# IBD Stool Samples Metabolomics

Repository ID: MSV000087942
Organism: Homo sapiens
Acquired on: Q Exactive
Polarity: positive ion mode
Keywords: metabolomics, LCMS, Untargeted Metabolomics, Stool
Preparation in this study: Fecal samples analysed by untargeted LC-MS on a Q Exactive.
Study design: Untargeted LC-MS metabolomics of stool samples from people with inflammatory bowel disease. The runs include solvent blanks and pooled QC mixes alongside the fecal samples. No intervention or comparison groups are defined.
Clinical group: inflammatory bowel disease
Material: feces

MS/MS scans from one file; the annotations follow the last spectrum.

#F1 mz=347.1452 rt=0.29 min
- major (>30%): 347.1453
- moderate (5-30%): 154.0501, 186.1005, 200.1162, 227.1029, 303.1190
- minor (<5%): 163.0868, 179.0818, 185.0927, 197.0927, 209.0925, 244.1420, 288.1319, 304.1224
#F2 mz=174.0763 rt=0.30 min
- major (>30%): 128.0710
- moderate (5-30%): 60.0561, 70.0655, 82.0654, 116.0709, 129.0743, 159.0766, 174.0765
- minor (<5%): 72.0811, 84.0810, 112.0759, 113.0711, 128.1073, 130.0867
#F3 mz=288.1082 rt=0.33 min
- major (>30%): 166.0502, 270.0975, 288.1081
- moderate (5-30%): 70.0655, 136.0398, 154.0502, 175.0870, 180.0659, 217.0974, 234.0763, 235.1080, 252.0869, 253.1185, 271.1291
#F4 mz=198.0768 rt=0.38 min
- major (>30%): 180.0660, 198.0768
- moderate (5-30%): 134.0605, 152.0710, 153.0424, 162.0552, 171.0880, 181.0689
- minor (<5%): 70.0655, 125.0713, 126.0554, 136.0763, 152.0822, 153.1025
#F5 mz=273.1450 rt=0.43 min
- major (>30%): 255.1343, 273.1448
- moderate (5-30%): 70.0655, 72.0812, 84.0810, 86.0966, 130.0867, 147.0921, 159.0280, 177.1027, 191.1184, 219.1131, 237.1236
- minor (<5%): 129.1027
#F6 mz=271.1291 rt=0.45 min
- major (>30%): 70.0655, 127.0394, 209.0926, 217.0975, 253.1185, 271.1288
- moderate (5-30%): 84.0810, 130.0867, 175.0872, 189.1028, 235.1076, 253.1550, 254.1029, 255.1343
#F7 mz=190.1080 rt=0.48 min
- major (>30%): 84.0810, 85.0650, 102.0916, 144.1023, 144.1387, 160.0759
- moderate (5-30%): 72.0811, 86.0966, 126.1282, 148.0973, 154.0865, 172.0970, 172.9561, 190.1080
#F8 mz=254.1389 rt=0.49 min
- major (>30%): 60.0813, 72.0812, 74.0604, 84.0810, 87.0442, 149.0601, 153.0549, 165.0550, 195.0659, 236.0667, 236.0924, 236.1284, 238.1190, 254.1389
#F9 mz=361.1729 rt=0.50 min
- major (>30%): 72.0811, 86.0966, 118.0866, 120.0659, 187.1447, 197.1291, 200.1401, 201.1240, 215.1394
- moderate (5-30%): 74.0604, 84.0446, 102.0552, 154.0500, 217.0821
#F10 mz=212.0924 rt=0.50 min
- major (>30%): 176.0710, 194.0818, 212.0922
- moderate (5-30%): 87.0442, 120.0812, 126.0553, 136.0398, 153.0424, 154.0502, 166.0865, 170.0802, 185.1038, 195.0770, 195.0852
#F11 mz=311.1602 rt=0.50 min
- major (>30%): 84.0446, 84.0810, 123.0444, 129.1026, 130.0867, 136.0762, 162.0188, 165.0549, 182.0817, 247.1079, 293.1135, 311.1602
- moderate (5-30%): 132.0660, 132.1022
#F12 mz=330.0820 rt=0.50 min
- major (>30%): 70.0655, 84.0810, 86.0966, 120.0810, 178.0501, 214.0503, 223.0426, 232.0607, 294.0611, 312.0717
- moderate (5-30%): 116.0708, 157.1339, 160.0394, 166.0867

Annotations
F1 (347.1452): C14H22N2O8, [M+H]+: Porphyra-334 or an isomer (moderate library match). COC1=C(NC(C(=O)O)C(C)O)CC(O)(CO)CC1=NCC(=O)O.
Peaks: m/z 347.1453 precursor; m/z 303.1190 C12H19N2O7+ (loss of C2H4O); m/z 227.1029 C10H15N2O4+; m/z 209.0925 C10H13N2O3+; m/z 197.0927 C9H13N2O3+; m/z 185.0927 C8H13N2O3+; m/z 163.0868 C9H11N2O+
F2 (174.0763): Ion C7H12NO4+, likely [M+H]+ of C7H11NO4; structure open.
Peaks: m/z 174.0765 precursor; m/z 130.0867 C6H12NO2+ (loss of CO2); m/z 128.0710 C6H10NO2+ (loss of CH2O2); m/z 116.0709 C5H10NO2+ (loss of C2H2O2); m/z 112.0759 C6H10NO+ (loss of CH2O3); m/z 84.0810 C5H10N+ (loss of C2H2O4); m/z 82.0654 C5H8N+ (loss of C2H4O4); m/z 72.0811 C4H10N+; m/z 70.0655 C4H8N+
Possible structures for C7H11NO4 [M+H]+ (probability): 2,6-Piperidinedicarboxylic acid, O=C(O)C1CCCC(C(=O)O)N1 (14%); not listed (86%)
F3 (288.1082): Ion C12H18NO7+, likely [M+H]+ of C12H17NO7; structure open.
Peaks: m/z 288.1081 precursor; m/z 270.0975 C12H16NO6+ (loss of H2O); m/z 252.0869 C12H14NO5+ (loss of 2 H2O); m/z 234.0763 C12H12NO4+ (loss of 3 H2O); m/z 180.0659 C9H10NO3+; m/z 166.0502 C8H8NO3+; m/z 154.0502 C7H8NO3+; m/z 136.0398 C7H6NO2+; m/z 70.0655 C4H8N+
Possible structures for C12H17NO7 [M+H]+ (probability): O=C(O)c1ccc(O)c(NCC(O)C(O)C(O)CO)c1 (30%); not listed (70%)
F4 (198.0768): Ion C9H12NO4+, likely [M+H]+ of C9H11NO4; structure open.
Peaks: m/z 198.0768 precursor; m/z 180.0660 C9H10NO3+ (loss of H2O); m/z 162.0552 C9H8NO2+ (loss of 2 H2O); m/z 153.0424 C7H7NO3+•; m/z 152.0710 C8H10NO2+ (loss of CH2O2); m/z 136.0763 C8H10NO+ (loss of CH2O3); m/z 134.0605 C8H8NO+ (loss of CH2O2 + H2O); m/z 126.0554 C6H8NO2+ (loss of C3H4O2); m/z 70.0655 C4H8N+
F5 (273.1450): Ion C12H21N2O5+, likely [M+H]+ of C12H20N2O5; structure open.
Peaks: m/z 273.1448 precursor; m/z 255.1343 C12H19N2O4+ (loss of H2O); m/z 237.1236 C12H17N2O3+ (loss of 2 H2O); m/z 219.1131 C12H15N2O2+ (loss of 3 H2O); m/z 191.1184 C11H15N2O+ (loss of CH6O4); m/z 177.1027 C10H13N2O+ (loss of C2H8O4); m/z 147.0921 C9H11N2+; m/z 130.0867 C6H12NO2+; m/z 129.1027 C6H13N2O+; m/z 86.0966 C5H12N+; m/z 84.0810 C5H10N+; m/z 72.0812 C4H10N+; m/z 70.0655 C4H8N+
Possible structures for C12H20N2O5 [M+H]+ (probability): 4-[5-(3,4-dihydroxybutyl)pyrazin-2-yl]butane-1,2,3-triol, OCC(O)CCc1cnc(CC(O)C(O)CO)cn1 (6%); 1-[6-(4-hydroxybutyl)pyrazin-2-yl]butane-1,2,3,4-tetrol, OCCCCc1cncc(C(O)C(O)C(O)CO)n1 (5%); not listed (89%)
F6 (271.1291): The ion is C12H19N2O5+.
Peaks: m/z 271.1288 precursor; m/z 254.1029 C12H16NO5+ (loss of NH3); m/z 253.1185 C12H17N2O4+ (loss of H2O); m/z 235.1076 C12H15N2O3+ (loss of 2 H2O); m/z 217.0975 C12H13N2O2+ (loss of 3 H2O); m/z 209.0926 C10H13N2O3+ (loss of C2H6O2); m/z 189.1028 C11H13N2O+ (loss of CH6O4); m/z 175.0872 C10H11N2O+ (loss of C2H8O4); m/z 130.0867 C6H12NO2+; m/z 127.0394 C6H7O3+; m/z 84.0810 C5H10N+; m/z 70.0655 C4H8N+
F7 (190.1080): The ion is C8H16NO4+.
Peaks: m/z 190.1080 precursor; m/z 172.0970 C8H14NO3+ (loss of H2O); m/z 154.0865 C8H12NO2+ (loss of 2 H2O); m/z 148.0973 C6H14NO3+ (loss of C2H2O); m/z 144.1023 C7H14NO2+ (loss of CH2O2); m/z 102.0916 C5H12NO+ (loss of C3H4O3); m/z 86.0966 C5H12N+; m/z 85.0650 C5H9O+; m/z 84.0810 C5H10N+; m/z 72.0811 C4H10N+
F8 (254.1389): Tentative composition C13H20NO4+. This ion alone may not settle the call.
Peaks: m/z 254.1389 precursor; m/z 236.1284 C13H18NO3+ (loss of H2O); m/z 195.0659 C10H11O4+ (loss of C3H9N); m/z 165.0550 C9H9O3+ (loss of C4H11NO); m/z 153.0549 C8H9O3+; m/z 149.0601 C9H9O2+; m/z 87.0442 C4H7O2+; m/z 84.0810 C5H10N+; m/z 74.0604 C3H8NO+; m/z 72.0812 C4H10N+; m/z 60.0813 C3H10N+
F9 (361.1729): Ion C14H25N4O7+, likely [M+H]+ of C14H24N4O7; structure open.
Peaks: m/z 217.0821 C8H13N2O5+; m/z 215.1394 C10H19N2O3+; m/z 201.1240 C9H17N2O3+; m/z 200.1401 C9H18N3O2+; m/z 197.1291 C10H17N2O2+; m/z 187.1447 C9H19N2O2+; m/z 154.0500 C7H8NO3+; m/z 120.0659 C4H10NO3+; m/z 118.0866 C5H12NO2+; m/z 102.0552 C4H8NO2+; m/z 86.0966 C5H12N+; m/z 84.0446 C4H6NO+; m/z 74.0604 C3H8NO+; m/z 72.0811 C4H10N+
F10 (212.0924): The ion is C10H14NO4+.
Peaks: m/z 212.0922 precursor; m/z 194.0818 C10H12NO3+ (loss of H2O); m/z 176.0710 C10H10NO2+ (loss of 2 H2O); m/z 166.0865 C9H12NO2+ (loss of CH2O2); m/z 154.0502 C7H8NO3+ (loss of C3H6O); m/z 136.0398 C7H6NO2+ (loss of C3H8O2); m/z 126.0553 C6H8NO2+ (loss of C4H6O2); m/z 120.0812 C8H10N+ (loss of C2H4O4); m/z 87.0442 C4H7O2+
F11 (311.1602): Ion C15H23N2O5+, likely [M+H]+ of C15H22N2O5; structure open. Likely class: Carboxylic acids and derivatives.
Peaks: m/z 311.1602 precursor; m/z 247.1079 C13H15N2O3+ (loss of C2H8O2); m/z 182.0817 C9H12NO3+; m/z 165.0549 C9H9O3+; m/z 136.0762 C8H10NO+; m/z 132.1022 C6H14NO2+; m/z 132.0660 C5H10NO3+; m/z 130.0867 C6H12NO2+; m/z 129.1026 C6H13N2O+; m/z 123.0444 C7H7O2+; m/z 84.0810 C5H10N+; m/z 84.0446 C4H6NO+
F12 (330.0820): Ion C13H16NO9+, likely [M+H]+ of C13H15NO9; structure open.
Peaks: m/z 312.0717 C13H14NO8+ (loss of H2O); m/z 294.0611 C13H12NO7+ (loss of 2 H2O); m/z 232.0607 C12H10NO4+ (loss of CH6O5); m/z 214.0503 C12H8NO3+; m/z 178.0501 C9H8NO3+; m/z 166.0867 C9H12NO2+; m/z 160.0394 C9H6NO2+; m/z 120.0810 C8H10N+; m/z 116.0708 C5H10NO2+; m/z 86.0966 C5H12N+; m/z 84.0810 C5H10N+; m/z 70.0655 C4H8N+
Possible structures for C13H15NO9 [M+H]+ (probability): O=C(O)c1cc(NC(=O)C2OC(O)C(O)C(O)C2O)ccc1O (23%); O=C(O)c1ccc(O)c(NC2OC(C(=O)O)C(O)C(O)C2O)c1 (in silico) (3%); O=C(O)c1cc(NC2OC(C(=O)O)C(O)C(O)C2O)ccc1O (in silico) (3%); not listed (71%)
